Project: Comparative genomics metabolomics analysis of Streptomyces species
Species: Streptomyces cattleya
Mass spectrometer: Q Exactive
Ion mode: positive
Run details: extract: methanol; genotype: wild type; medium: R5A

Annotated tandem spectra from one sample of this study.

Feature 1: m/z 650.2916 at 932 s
dominant (above 50% of base peak): 606.3012 [C29H41N7NaO6+ (loss of CO2)]
intermediate (10-50%): 138.0526; 231.1240; 251.1365 [C11H20N2NaO3+]; 253.1059; 299.1114; 396.1642; 463.2429; 509.2482 [C24H34N6NaO5+]; 650.2916 [C30H41N7NaO8+ (precursor)]
minor (below 10%): 70.0658 [C4H8N+]; 164.0454 [C7H6N3O2+]; 186.0275 [C7H5N3NaO2+]; 348.1895 [C16H27N3NaO4+]
What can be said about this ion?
C30H41N7NaO8+; most likely C30H41N7O8 as [M+Na]+. No structure assigned. Another ion of the same compound would help confirm this.

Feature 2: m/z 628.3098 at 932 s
dominant (above 50% of base peak): 70.0658 [C4H8N+]; 183.1491 [C10H19N2O+]; 211.1440 [C11H19N2O2+]; 275.1136
intermediate (10-50%): 116.0708 [C5H10NO2+]; 180.0402 [C7H6N3O3+]; 208.0352 [C8H6N3O4+]; 303.1084; 326.2071; 400.1612 [C19H22N5O5+]
minor (below 10%): 86.0969 [C5H12N+]; 207.0513; 219.0511; 231.1238
Identity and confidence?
C30H42N7O8+; most likely C30H41N7O8 as [M+H]+. No structure assigned.

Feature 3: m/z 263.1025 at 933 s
dominant (above 50% of base peak): 146.0601 [C9H8NO+]; 188.0707 [C11H10NO2+ (loss of C2H5NO2)]
intermediate (10-50%): 118.0654 [C8H8N+]; 132.0809 [C9H10N+]; 144.0808 [C10H10N+]
minor (below 10%): 70.0658 [C4H8N+]; 84.0450 [C4H6NO+]; 88.0398 [C3H6NO2+]; 130.0501 [C5H8NO3+]; 148.0605; 170.0600 [C11H8NO+ (loss of C2H7NO3)]; 175.1161; 217.0978 [C12H13N2O2+ (loss of CH2O2)]; 263.1027 [C13H15N2O4+ (precursor)]
What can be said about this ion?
C13H15N2O4+; most likely C13H14N2O4 as [M+H]+. No structure assigned. Class: Indoles and derivatives.
Chance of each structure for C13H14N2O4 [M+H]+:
  Konbamidin, O=C(O)CNC(Cc1c[nH]c2ccccc12)C(=O)O, p=30%
  something else, p=70%

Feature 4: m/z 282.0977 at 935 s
dominant (above 50% of base peak): 120.0811 [C8H10N+]
intermediate (10-50%): 166.0863 [C9H12NO2+]; 236.0919 [C12H14NO4+ (loss of CH2O2)]
minor (below 10%): 70.0659; 71.0498; 84.0814; 88.0400 [C3H6NO2+]; 89.0239; 103.0545; 168.0652 [C8H10NO3+]; 190.0495; 190.0864 [C11H12NO2+ (loss of C2H4O4)]; 236.0494; 236.1287
Annotation?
C13H16NO6+; most likely C13H15NO6 as [M+H]+. No structure assigned. Class: Carboxylic acids and derivatives.
Chance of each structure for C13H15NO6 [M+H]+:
  O=C(CC(O)C(=O)O)NC(Cc1ccccc1)C(=O)O (in silico), p=18%
  O=C(O)CC(O)C(=O)NC(Cc1ccccc1)C(=O)O (in silico), p=5%
  something else, p=77%

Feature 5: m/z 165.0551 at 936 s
dominant (above 50% of base peak): 147.0441 [C9H7O2+ (loss of H2O)]
intermediate (10-50%): 91.0548 [C7H7+ (loss of C2H2O3)]; 119.0494 [C8H7O+ (loss of CH2O2)]
minor (below 10%): 95.0497; 119.0857; 123.0445; 124.0396; 165.0542 [C9H9O3+ (precursor)]
Best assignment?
The ion is C9H9O3+. Class: Cinnamic acids and derivatives.

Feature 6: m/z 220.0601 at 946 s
dominant (above 50% of base peak): 192.0655 [C10H10NO3+ (loss of CO)]
intermediate (10-50%): 174.1127; 220.0605 [C11H10NO4+ (precursor)]
minor (below 10%): 88.0399; 119.0493
Identity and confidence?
C11H10NO4+; most likely C11H9NO4 as [M+H]+. No structure assigned. Class: Quinolines and derivatives.
Chance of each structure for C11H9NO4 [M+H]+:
  4-hydroxy-8-methoxyquinoline-2-carboxylic acid, COc1cccc2c(O)cc(C(=O)O)nc12, p=35%
  6-Methoxykynurenic acid, COc1ccc2[nH]c(C(=O)O)cc(=O)c2c1, p=6%
  7-Methoxy-4-oxo-1,4-dihydroquinoline-2-carboxylic acid, COc1ccc2c(=O)cc(C(=O)O)[nH]c2c1, p=5%
  COc1cc(C(=O)O)nc2c(O)cccc12, p=3%
  something else, p=51%

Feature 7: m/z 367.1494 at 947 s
dominant (above 50% of base peak): 146.0601 [C9H8NO+]; 188.0706 [C11H10NO2+]
intermediate (10-50%): 118.0655 [C8H8N+]; 132.0291; 132.0809 [C9H10N+]; 144.0808 [C10H10N+]; 180.0869 [C6H14NO5+]; 367.1502 [C17H23N2O7+ (precursor)]
minor (below 10%): 70.0659; 86.0242; 158.0842; 170.0602 [C11H8NO+]; 251.1372; 321.1451 [C16H21N2O5+ (loss of CH2O2)]
Which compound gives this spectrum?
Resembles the [M+H]+ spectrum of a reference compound (O=C(O)CCCC(NC(Cc1c[nH]c2ccccc12)C(=O)O)C(=O)O, m/z 349.1394); the precursor differs by +H2O. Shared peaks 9, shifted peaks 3. Ion formula C17H23N2O7+. Reads as water added: a hydrated form, or a less dehydrated ion of the same compound. The formula is firmer than the structure.

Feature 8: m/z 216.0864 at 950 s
dominant (above 50% of base peak): 126.0551 [C6H8NO2+ (loss of C3H6O3)]; 154.0499 [C7H8NO3+ (loss of C2H6O2)]; 154.0862 [C8H12NO2+ (loss of CH2O3)]; 216.0865 [C9H14NO5+ (precursor)]
intermediate (10-50%): 80.0501 [C5H6N+]; 82.0657 [C5H8N+]; 108.0448 [C6H6NO+]; 110.0967 [C7H12N+]; 112.0396 [C5H6NO2+]; 126.0915 [C7H12NO+ (loss of C2H2O4)]; 151.9390; 152.0706 [C8H10NO2+ (loss of CH2O2 + H2O)]; 198.0761 [C9H12NO4+ (loss of H2O)]; 198.1125
Best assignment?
The ion is C9H14NO5+.

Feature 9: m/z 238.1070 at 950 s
dominant (above 50% of base peak): 146.0964 [C10H12N+ (loss of C2H4O4)]; 192.1018 [C11H14NO2+ (loss of CH2O2)]
intermediate (10-50%): 124.0394 [C6H6NO2+]; 238.1070 [C12H16NO4+ (precursor)]
minor (below 10%): 72.0815; 103.0546 [C8H7+]; 105.0703 [C8H9+]; 118.0653 [C8H8N+]; 119.0732; 120.0809 [C8H10N+]; 129.0699; 146.0601 [C9H8NO+ (loss of C3H8O3)]; 147.0636; 197.1287
What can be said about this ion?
C12H16NO4+; most likely C12H15NO4 as [M+H]+. No structure assigned. Class: Carboxylic acids and derivatives.
Chance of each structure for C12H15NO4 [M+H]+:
  1-carboxyethylphenylalanine, CC(NC(Cc1ccccc1)C(=O)O)C(=O)O, p=30%
  something else, p=70%

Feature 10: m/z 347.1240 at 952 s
dominant (above 50% of base peak): 158.0601 [C10H8NO+]; 329.1131 [C17H17N2O5+ (loss of H2O)]
intermediate (10-50%): 82.0658 [C5H8N+]; 130.0653 [C9H8N+]; 144.0658 [C6H10NO3+]; 156.0656 [C7H10NO3+]; 184.0605 [C8H10NO4+]; 237.1022 [C15H13N2O+]; 283.1076 [C16H15N2O3+ (loss of CH2O2 + H2O)]; 285.1232 [C16H17N2O3+ (loss of CH2O3)]; 301.1181 [C16H17N2O4+ (loss of CH2O2)]; 347.1248 [C17H19N2O6+ (precursor)]
minor (below 10%): 128.0706 [C6H10NO2+]; 306.0631
Identity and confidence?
C17H19N2O6+; most likely C17H18N2O6 as [M+H]+. No structure assigned.
